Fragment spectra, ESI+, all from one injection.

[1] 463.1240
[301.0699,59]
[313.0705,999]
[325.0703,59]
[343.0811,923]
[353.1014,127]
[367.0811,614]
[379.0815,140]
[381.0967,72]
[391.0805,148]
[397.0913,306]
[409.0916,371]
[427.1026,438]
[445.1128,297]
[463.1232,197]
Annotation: The ion is C22H23O11+. Class: Flavonoids. Observed at 4.6 min.
Annotated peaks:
- 313.0705 C17H13O6+
- 325.0703 C18H13O6+
- 343.0811 C18H15O7+
- 353.1014 C20H17O6+
- 367.0811 C20H15O7+ loss of C2H8O4
- 379.0815 C21H15O7+ loss of CH8O4
- 381.0967 C21H17O7+ loss of CH6O4
- 391.0805 C22H15O7+ loss of H8O4
- 397.0913 C21H17O8+ loss of CH6O3
- 409.0916 C22H17O8+ loss of 3 H2O
- 427.1026 C22H19O9+ loss of 2 H2O
- 445.1128 C22H21O10+ loss of H2O
- 463.1232 C22H23O11+ (precursor)

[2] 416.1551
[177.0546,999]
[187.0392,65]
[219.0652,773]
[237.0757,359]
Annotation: C18H26NO10+; most likely C18H22O10 as [M+NH4]+. No structure assigned. Observed at 4.7 min.
Annotated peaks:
- 177.0546 C10H9O3+
- 187.0392 C11H7O3+
- 219.0652 C12H11O4+
- 237.0757 C12H13O5+
Candidates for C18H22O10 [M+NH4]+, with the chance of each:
- 0.09 Picraquassioside A, COc1c(CCC(=O)O)c(OC2OC(CO)C(O)C(O)C2O)cc2occc12
- 0.05 COc1cc2occc2c(OC2OC(CO)C(O)C(O)C2O)c1CCC(=O)O
- 0.86 not listed

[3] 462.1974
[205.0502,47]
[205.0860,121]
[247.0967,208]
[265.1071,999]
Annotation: C20H32NO11+; most likely C20H28O11 as [M+NH4]+. No structure assigned. Observed at 4.2 min.
Annotated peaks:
- 205.0502 C11H9O4+
- 205.0860 C12H13O3+
- 247.0967 C14H15O4+
- 265.1071 C14H17O5+

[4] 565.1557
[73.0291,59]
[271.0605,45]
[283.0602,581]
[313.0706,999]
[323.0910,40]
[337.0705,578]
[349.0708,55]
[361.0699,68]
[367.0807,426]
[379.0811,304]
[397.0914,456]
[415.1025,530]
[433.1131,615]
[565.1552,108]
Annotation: C26H29O14+; most likely C26H28O14 as [M+H]+. No structure assigned. Observed at 4.3 min.
Annotated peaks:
- 73.0291 C3H5O2+
- 271.0605 C15H11O5+
- 283.0602 C16H11O5+
- 313.0706 C17H13O6+
- 323.0910 C19H15O5+
- 337.0705 C19H13O6+
- 367.0807 C20H15O7+
- 397.0914 C21H17O8+
- 415.1025 C21H19O9+
- 433.1131 C21H21O10+
- 565.1552 C26H29O14+ (precursor)
Candidates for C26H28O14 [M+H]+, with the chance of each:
- 0.34 O=c1cc(-c2ccc(O)cc2)oc2c(C3OC(CO)C(O)C(O)C3OC3OCC(O)C(O)C3O)c(O)cc(O)c12
- 0.13 Isovitexin 2''-O-arabinoside, O=c1cc(-c2ccc(O)cc2)oc2cc(O)c(C3OC(CO)C(O)C(O)C3OC3OCC(O)C(O)C3O)c(O)c12
- 0.53 not listed

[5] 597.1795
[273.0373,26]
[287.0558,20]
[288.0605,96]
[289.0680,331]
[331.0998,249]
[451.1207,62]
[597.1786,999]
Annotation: C25H34NaO15+; most likely C25H34O15 as [M+Na]+. No structure assigned. Observed at 4.5 min.
Annotated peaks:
- 273.0373 C12H10NaO6+
- 287.0558 C15H11O6+
- 288.0605 C13H13NaO6+•
- 289.0680 C13H14NaO6+
- 331.0998 C12H20NaO9+
- 451.1207 C19H24NaO11+
- 597.1786 C25H34NaO15+ (precursor)

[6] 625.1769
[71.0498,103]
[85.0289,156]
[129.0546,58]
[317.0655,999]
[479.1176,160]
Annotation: The ion is C28H33O16+. Observed at 4.8 min.
Annotated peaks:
- 71.0498 C4H7O+
- 85.0289 C4H5O2+
- 129.0546 C6H9O3+
- 317.0655 C16H13O7+
- 479.1176 C22H23O12+

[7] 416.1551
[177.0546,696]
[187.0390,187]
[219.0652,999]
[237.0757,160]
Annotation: C18H26NO10+; most likely C18H22O10 as [M+NH4]+. No structure assigned. Class: Organooxygen compounds. Observed at 4.6 min.
Annotated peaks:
- 177.0546 C10H9O3+
- 187.0390 C11H7O3+
- 219.0652 C12H11O4+
- 237.0757 C12H13O5+
Candidates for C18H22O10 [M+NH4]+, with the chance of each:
- 0.09 Picraquassioside A, COc1c(CCC(=O)O)c(OC2OC(CO)C(O)C(O)C2O)cc2occc12
- 0.05 COc1cc2occc2c(OC2OC(CO)C(O)C(O)C2O)c1CCC(=O)O
- 0.86 not listed

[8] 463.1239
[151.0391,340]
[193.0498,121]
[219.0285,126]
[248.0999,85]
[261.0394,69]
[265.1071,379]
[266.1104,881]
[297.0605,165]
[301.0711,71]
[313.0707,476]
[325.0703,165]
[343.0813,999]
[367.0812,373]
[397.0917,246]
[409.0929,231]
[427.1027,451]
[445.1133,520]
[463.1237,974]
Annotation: The ion is C22H23O11+. Class: Flavonoids. Observed at 4.2 min.
Annotated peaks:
- 151.0391 C8H7O3+
- 193.0498 C10H9O4+
- 219.0285 C11H7O5+
- 261.0394 C13H9O6+
- 265.1071 C14H17O5+
- 297.0605 C13H13O8+
- 301.0711 C16H13O6+
- 313.0707 C17H13O6+
- 325.0703 C18H13O6+
- 343.0813 C18H15O7+
- 367.0812 C20H15O7+ loss of C2H8O4
- 397.0917 C21H17O8+ loss of CH6O3
- 409.0929 C22H17O8+ loss of 3 H2O
- 427.1027 C22H19O9+ loss of 2 H2O
- 445.1133 C22H21O10+ loss of H2O
- 463.1237 C22H23O11+ (precursor)

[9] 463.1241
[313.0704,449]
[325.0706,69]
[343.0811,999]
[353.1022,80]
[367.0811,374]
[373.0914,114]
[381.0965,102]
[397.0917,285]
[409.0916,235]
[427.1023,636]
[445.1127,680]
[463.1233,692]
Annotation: The ion is C22H23O11+. Class: Flavonoids. Observed at 4.6 min.
Annotated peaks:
- 313.0704 C17H13O6+
- 325.0706 C18H13O6+
- 343.0811 C18H15O7+
- 353.1022 C20H17O6+
- 367.0811 C20H15O7+ loss of C2H8O4
- 373.0914 C19H17O8+ loss of C3H6O3
- 381.0965 C21H17O7+ loss of CH6O4
- 397.0917 C21H17O8+ loss of CH6O3
- 409.0916 C22H17O8+ loss of 3 H2O
- 427.1023 C22H19O9+ loss of 2 H2O
- 445.1127 C22H21O10+ loss of H2O
- 463.1233 C22H23O11+ (precursor)

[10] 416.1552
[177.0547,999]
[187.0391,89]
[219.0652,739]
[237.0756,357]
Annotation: C18H26NO10+; most likely C18H22O10 as [M+NH4]+. No structure assigned. Class: Organooxygen compounds. Observed at 4.7 min.
Annotated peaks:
- 177.0547 C10H9O3+
- 187.0391 C11H7O3+
- 219.0652 C12H11O4+
- 237.0756 C12H13O5+
Candidates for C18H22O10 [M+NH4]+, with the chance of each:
- 0.09 Picraquassioside A, COc1c(CCC(=O)O)c(OC2OC(CO)C(O)C(O)C2O)cc2occc12
- 0.05 COc1cc2occc2c(OC2OC(CO)C(O)C(O)C2O)c1CCC(=O)O
- 0.86 not listed

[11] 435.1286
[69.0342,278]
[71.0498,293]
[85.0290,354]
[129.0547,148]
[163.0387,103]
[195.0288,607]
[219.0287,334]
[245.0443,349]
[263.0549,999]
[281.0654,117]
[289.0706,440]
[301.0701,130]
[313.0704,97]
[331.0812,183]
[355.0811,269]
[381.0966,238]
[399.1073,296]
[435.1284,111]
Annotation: C21H23O10+; most likely C21H22O10 as [M+H]+. No structure assigned. Class: Flavonoids. Observed at 4.3 min.
Annotated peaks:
- 69.0342 C4H5O+
- 71.0498 C4H7O+
- 85.0290 C4H5O2+
- 129.0547 C6H9O3+
- 163.0387 C9H7O3+
- 195.0288 C9H7O5+
- 219.0287 C11H7O5+
- 245.0443 C13H9O5+
- 263.0549 C13H11O6+
- 281.0654 C13H13O7+
- 289.0706 C15H13O6+
- 301.0701 C16H13O6+
- 313.0704 C17H13O6+
- 331.0812 C17H15O7+
- 355.0811 C19H15O7+ loss of C2H8O3
- 381.0966 C21H17O7+ loss of 3 H2O
- 399.1073 C21H19O8+ loss of 2 H2O
- 435.1284 C21H23O10+ (precursor)

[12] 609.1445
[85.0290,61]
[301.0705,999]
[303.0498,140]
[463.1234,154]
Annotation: C27H29O16+; most likely C27H28O16 as [M+H]+. No structure assigned. Observed at 4.7 min.
Annotated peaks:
- 85.0290 C4H5O2+
- 301.0705 C16H13O6+
- 303.0498 C15H11O7+
- 463.1234 C22H23O11+

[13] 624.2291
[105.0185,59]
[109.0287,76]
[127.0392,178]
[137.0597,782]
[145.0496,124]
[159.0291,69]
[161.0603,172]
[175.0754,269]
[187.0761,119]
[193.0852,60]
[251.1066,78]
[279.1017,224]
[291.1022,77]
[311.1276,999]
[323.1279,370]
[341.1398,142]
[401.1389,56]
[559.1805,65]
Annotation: C29H38NO14+; most likely C29H34O14 as [M+NH4]+. No structure assigned. Class: 2-arylbenzofuran flavonoids. Observed at 4.7 min.
Annotated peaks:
- 105.0185 C3H5O4+
- 109.0287 C6H5O2+
- 127.0392 C6H7O3+
- 137.0597 C8H9O2+
- 145.0496 C6H9O4+
- 159.0291 C6H7O5+
- 161.0603 C10H9O2+
- 175.0754 C11H11O2+
- 187.0761 C12H11O2+
- 193.0852 C11H13O3+
- 251.1066 C17H15O2+
- 279.1017 C18H15O3+
- 291.1022 C19H15O3+
- 311.1276 C19H19O4+
- 323.1279 C20H19O4+
- 341.1398 C20H21O5+
- 559.1805 C28H31O12+ loss of CH7NO2

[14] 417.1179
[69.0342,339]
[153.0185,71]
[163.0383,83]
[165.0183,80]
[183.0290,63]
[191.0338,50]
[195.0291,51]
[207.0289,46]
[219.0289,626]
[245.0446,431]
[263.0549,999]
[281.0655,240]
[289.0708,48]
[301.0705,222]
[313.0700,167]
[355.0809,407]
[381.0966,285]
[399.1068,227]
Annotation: The ion is C21H21O9+. Class: Flavonoids. Observed at 4.4 min.
Annotated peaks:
- 69.0342 C4H5O+
- 153.0185 C7H5O4+
- 163.0383 C9H7O3+
- 165.0183 C8H5O4+
- 183.0290 C8H7O5+
- 191.0338 C10H7O4+
- 195.0291 C9H7O5+
- 207.0289 C10H7O5+
- 219.0289 C11H7O5+
- 245.0446 C13H9O5+
- 263.0549 C13H11O6+
- 281.0655 C13H13O7+
- 289.0708 C15H13O6+
- 301.0705 C16H13O6+
- 313.0700 C17H13O6+
- 355.0809 C19H15O7+ loss of C2H6O2
- 381.0966 C21H17O7+ loss of 2 H2O
- 399.1068 C21H19O8+ loss of H2O

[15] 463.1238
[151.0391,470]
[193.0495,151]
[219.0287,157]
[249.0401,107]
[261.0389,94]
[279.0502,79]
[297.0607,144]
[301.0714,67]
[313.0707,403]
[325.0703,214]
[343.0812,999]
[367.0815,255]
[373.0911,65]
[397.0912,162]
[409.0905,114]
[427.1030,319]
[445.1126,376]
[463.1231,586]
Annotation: The ion is C22H23O11+. Class: Flavonoids. Observed at 4.3 min.
Annotated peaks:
- 151.0391 C8H7O3+
- 193.0495 C10H9O4+
- 219.0287 C11H7O5+
- 249.0401 C12H9O6+
- 261.0389 C13H9O6+
- 279.0502 C13H11O7+
- 297.0607 C13H13O8+
- 301.0714 C16H13O6+
- 313.0707 C17H13O6+
- 325.0703 C18H13O6+
- 343.0812 C18H15O7+
- 367.0815 C20H15O7+ loss of C2H8O4
- 373.0911 C19H17O8+ loss of C3H6O3
- 397.0912 C21H17O8+ loss of CH6O3
- 427.1030 C22H19O9+ loss of 2 H2O
- 445.1126 C22H21O10+ loss of H2O
- 463.1231 C22H23O11+ (precursor)

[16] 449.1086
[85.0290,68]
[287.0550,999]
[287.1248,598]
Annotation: The ion is C21H21O11+. Observed at 4.6 min.
Annotated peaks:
- 85.0290 C4H5O2+
- 287.0550 C15H11O6+

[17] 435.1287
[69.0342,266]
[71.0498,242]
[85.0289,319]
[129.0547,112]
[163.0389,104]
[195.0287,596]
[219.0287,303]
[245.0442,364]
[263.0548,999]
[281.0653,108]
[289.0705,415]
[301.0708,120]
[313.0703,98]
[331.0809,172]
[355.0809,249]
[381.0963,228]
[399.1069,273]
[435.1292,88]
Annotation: C21H23O10+; most likely C21H22O10 as [M+H]+. No structure assigned. Observed at 4.3 min.
Annotated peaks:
- 69.0342 C4H5O+
- 71.0498 C4H7O+
- 85.0289 C4H5O2+
- 129.0547 C6H9O3+
- 163.0389 C9H7O3+
- 195.0287 C9H7O5+
- 219.0287 C11H7O5+
- 245.0442 C13H9O5+
- 263.0548 C13H11O6+
- 281.0653 C13H13O7+
- 289.0705 C15H13O6+
- 301.0708 C16H13O6+
- 313.0703 C17H13O6+
- 331.0809 C17H15O7+
- 355.0809 C19H15O7+ loss of C2H8O3
- 381.0963 C21H17O7+ loss of 3 H2O
- 399.1069 C21H19O8+ loss of 2 H2O
- 435.1292 C21H23O10+ (precursor)

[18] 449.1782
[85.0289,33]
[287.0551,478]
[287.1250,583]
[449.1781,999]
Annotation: C21H30NaO9+; most likely C21H30O9 as [M+Na]+. No structure assigned. Observed at 4.6 min.
Annotated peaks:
- 85.0289 C4H5O2+
- 287.1250 C15H20NaO4+
- 449.1781 C21H30NaO9+ (precursor)

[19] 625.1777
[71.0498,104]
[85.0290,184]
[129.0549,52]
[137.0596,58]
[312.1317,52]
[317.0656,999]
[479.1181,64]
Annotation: [M+H]+, C28H32O16, COc1cc(-c2oc3cc(O)cc(O)c3c(=O)c2OC2OC(COC3OC(C)C(O)C(O)C3O)C(O)C(O)C2O)ccc1O, isorhamnetin-3-O-rutinoside [level 2] Could also be Isorhamnetin 3-O-neohesperidoside (COc1cc(-c2oc3cc(O)cc(O)c3c(=O)c2OC2OC(CO)C(O)C(O)C2OC2OC(C)C(O)C(O)C2O)ccc1O). Compound class: Flavonoids. Observed at 4.7 min.
Annotated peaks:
- 71.0498 C4H7O+
- 85.0290 C4H5O2+
- 129.0549 C6H9O3+
- 317.0656 C16H13O7+
- 479.1181 C22H23O12+

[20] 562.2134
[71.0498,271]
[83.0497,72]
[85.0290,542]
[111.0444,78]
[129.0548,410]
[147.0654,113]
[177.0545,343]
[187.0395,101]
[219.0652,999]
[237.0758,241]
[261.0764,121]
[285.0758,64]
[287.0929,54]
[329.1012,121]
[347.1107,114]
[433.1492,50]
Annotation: C24H36NO14+; most likely C24H32O14 as [M+NH4]+. No structure assigned. Class: Organooxygen compounds. Observed at 4.4 min.
Annotated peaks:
- 71.0498 C4H7O+
- 83.0497 C5H7O+
- 85.0290 C4H5O2+
- 111.0444 C6H7O2+
- 129.0548 C6H9O3+
- 147.0654 C6H11O4+
- 177.0545 C10H9O3+
- 187.0395 C11H7O3+
- 219.0652 C12H11O4+
- 237.0758 C12H13O5+
- 261.0764 C14H13O5+
- 285.0758 C16H13O5+
- 433.1492 C22H25O9+

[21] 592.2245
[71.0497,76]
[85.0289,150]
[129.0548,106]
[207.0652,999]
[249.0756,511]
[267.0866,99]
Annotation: C25H38NO15+; most likely C25H34O15 as [M+NH4]+. No structure assigned. Class: Benzofurans. Observed at 4.5 min.
Annotated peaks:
- 71.0497 C4H7O+
- 85.0289 C4H5O2+
- 129.0548 C6H9O3+
- 207.0652 C11H11O4+
- 249.0756 C13H13O5+
- 267.0866 C13H15O6+

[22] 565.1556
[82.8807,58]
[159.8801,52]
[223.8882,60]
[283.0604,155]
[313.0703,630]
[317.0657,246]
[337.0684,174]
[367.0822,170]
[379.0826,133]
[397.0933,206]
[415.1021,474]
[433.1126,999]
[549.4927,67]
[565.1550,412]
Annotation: C26H29O14+; most likely C26H28O14 as [M+H]+. No structure assigned. Observed at 4.3 min.
Annotated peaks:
- 283.0604 C16H11O5+
- 313.0703 C17H13O6+
- 317.0657 C16H13O7+
- 367.0822 C20H15O7+
- 397.0933 C21H17O8+
- 415.1021 C21H19O9+
- 433.1126 C21H21O10+
- 565.1550 C26H29O14+ (precursor)
Candidates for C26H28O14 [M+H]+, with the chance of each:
- 0.34 O=c1cc(-c2ccc(O)cc2)oc2c(C3OC(CO)C(O)C(O)C3OC3OCC(O)C(O)C3O)c(O)cc(O)c12
- 0.13 Isovitexin 2''-O-arabinoside, O=c1cc(-c2ccc(O)cc2)oc2cc(O)c(C3OC(CO)C(O)C(O)C3OC3OCC(O)C(O)C3O)c(O)c12
- 0.53 not listed

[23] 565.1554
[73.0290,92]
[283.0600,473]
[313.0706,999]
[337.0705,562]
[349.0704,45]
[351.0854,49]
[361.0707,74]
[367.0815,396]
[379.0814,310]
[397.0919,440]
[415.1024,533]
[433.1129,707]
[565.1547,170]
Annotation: C26H29O14+; most likely C26H28O14 as [M+H]+. No structure assigned. Observed at 4.3 min.
Annotated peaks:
- 73.0290 C3H5O2+
- 283.0600 C16H11O5+
- 313.0706 C17H13O6+
- 337.0705 C19H13O6+
- 367.0815 C20H15O7+
- 397.0919 C21H17O8+
- 415.1024 C21H19O9+
- 433.1129 C21H21O10+
- 565.1547 C26H29O14+ (precursor)
Candidates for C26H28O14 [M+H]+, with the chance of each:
- 0.34 O=c1cc(-c2ccc(O)cc2)oc2c(C3OC(CO)C(O)C(O)C3OC3OCC(O)C(O)C3O)c(O)cc(O)c12
- 0.13 Isovitexin 2''-O-arabinoside, O=c1cc(-c2ccc(O)cc2)oc2cc(O)c(C3OC(CO)C(O)C(O)C3OC3OCC(O)C(O)C3O)c(O)c12
- 0.53 not listed

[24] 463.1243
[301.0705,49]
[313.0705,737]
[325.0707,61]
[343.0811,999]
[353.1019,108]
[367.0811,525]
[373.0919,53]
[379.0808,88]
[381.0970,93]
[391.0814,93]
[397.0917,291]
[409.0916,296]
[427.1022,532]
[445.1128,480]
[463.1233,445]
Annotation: The ion is C22H23O11+. Class: Flavonoids. Observed at 4.6 min.
Annotated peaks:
- 301.0705 C16H13O6+
- 313.0705 C17H13O6+
- 325.0707 C18H13O6+
- 343.0811 C18H15O7+
- 353.1019 C20H17O6+
- 367.0811 C20H15O7+ loss of C2H8O4
- 373.0919 C19H17O8+ loss of C3H6O3
- 379.0808 C21H15O7+ loss of CH8O4
- 381.0970 C21H17O7+ loss of CH6O4
- 391.0814 C22H15O7+ loss of H8O4
- 397.0917 C21H17O8+ loss of CH6O3
- 409.0916 C22H17O8+ loss of 3 H2O
- 427.1022 C22H19O9+ loss of 2 H2O
- 445.1128 C22H21O10+ loss of H2O
- 463.1233 C22H23O11+ (precursor)

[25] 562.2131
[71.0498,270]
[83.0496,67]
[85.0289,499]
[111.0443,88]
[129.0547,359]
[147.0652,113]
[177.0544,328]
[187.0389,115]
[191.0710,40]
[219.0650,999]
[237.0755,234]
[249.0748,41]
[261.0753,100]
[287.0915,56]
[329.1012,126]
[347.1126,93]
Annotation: C24H36NO14+; most likely C24H32O14 as [M+NH4]+. No structure assigned. Class: Organooxygen compounds. Observed at 4.4 min.
Annotated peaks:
- 71.0498 C4H7O+
- 83.0496 C5H7O+
- 85.0289 C4H5O2+
- 111.0443 C6H7O2+
- 129.0547 C6H9O3+
- 147.0652 C6H11O4+
- 177.0544 C10H9O3+
- 187.0389 C11H7O3+
- 191.0710 C11H11O3+
- 219.0650 C12H11O4+
- 237.0755 C12H13O5+
- 261.0753 C14H13O5+
- 287.0915 C16H15O5+

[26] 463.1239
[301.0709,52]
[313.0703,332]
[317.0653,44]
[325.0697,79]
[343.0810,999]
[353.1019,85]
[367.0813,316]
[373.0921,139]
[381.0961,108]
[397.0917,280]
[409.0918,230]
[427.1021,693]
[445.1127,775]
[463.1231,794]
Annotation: The ion is C22H23O11+. Class: Flavonoids. Observed at 4.5 min.
Annotated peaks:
- 301.0709 C16H13O6+
- 313.0703 C17H13O6+
- 317.0653 C16H13O7+
- 343.0810 C18H15O7+
- 353.1019 C20H17O6+
- 367.0813 C20H15O7+ loss of C2H8O4
- 373.0921 C19H17O8+ loss of C3H6O3
- 381.0961 C21H17O7+ loss of CH6O4
- 397.0917 C21H17O8+ loss of CH6O3
- 409.0918 C22H17O8+ loss of 3 H2O
- 427.1021 C22H19O9+ loss of 2 H2O
- 445.1127 C22H21O10+ loss of H2O
- 463.1231 C22H23O11+ (precursor)

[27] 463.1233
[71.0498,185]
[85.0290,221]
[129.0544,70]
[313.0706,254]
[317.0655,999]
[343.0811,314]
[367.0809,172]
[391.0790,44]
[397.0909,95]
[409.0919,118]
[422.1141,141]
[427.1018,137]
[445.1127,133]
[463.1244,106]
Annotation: The ion is C22H23O11+. Class: Flavonoids. Observed at 4.7 min.
Annotated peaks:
- 71.0498 C4H7O+
- 85.0290 C4H5O2+
- 129.0544 C6H9O3+
- 313.0706 C17H13O6+
- 317.0655 C16H13O7+
- 343.0811 C18H15O7+
- 367.0809 C20H15O7+ loss of C2H8O4
- 409.0919 C22H17O8+ loss of 3 H2O
- 427.1018 C22H19O9+ loss of 2 H2O
- 445.1127 C22H21O10+ loss of H2O
- 463.1244 C22H23O11+ (precursor)

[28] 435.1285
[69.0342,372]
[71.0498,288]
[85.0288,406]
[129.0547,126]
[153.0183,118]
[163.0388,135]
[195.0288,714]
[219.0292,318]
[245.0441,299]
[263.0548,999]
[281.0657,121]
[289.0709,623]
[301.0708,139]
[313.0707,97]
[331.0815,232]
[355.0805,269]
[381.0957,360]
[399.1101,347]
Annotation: C21H23O10+; most likely C21H22O10 as [M+H]+. No structure assigned. Class: Flavonoids. Observed at 4.4 min.
Annotated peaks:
- 69.0342 C4H5O+
- 71.0498 C4H7O+
- 85.0288 C4H5O2+
- 129.0547 C6H9O3+
- 153.0183 C7H5O4+
- 163.0388 C9H7O3+
- 195.0288 C9H7O5+
- 219.0292 C11H7O5+
- 245.0441 C13H9O5+
- 263.0548 C13H11O6+
- 281.0657 C13H13O7+
- 289.0709 C15H13O6+
- 301.0708 C16H13O6+
- 313.0707 C17H13O6+
- 331.0815 C17H15O7+

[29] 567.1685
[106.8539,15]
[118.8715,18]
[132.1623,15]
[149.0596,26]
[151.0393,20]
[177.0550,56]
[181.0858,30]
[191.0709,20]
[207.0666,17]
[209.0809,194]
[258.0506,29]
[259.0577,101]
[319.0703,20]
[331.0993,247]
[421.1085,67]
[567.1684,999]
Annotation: C24H32NaO14+; most likely C24H32O14 as [M+Na]+. No structure assigned. Observed at 4.4 min.
Annotated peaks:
- 149.0596 C9H9O2+
- 151.0393 C8H7O3+
- 177.0550 C10H9O3+
- 181.0858 C10H13O3+
- 191.0709 C11H11O3+
- 209.0809 C11H13O4+
- 258.0506 C12H11NaO5+•
- 259.0577 C12H12NaO5+
- 331.0993 C12H20NaO9+
- 567.1684 C24H32NaO14+ (precursor)

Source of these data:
Organism or sample type: Citrus limonia
Mass spectrometer: Orbitrap Fusion
Study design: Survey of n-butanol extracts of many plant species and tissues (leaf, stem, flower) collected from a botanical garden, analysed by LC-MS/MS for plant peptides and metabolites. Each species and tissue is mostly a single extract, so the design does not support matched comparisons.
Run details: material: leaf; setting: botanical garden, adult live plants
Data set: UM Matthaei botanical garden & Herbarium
Keywords: Plant peptides
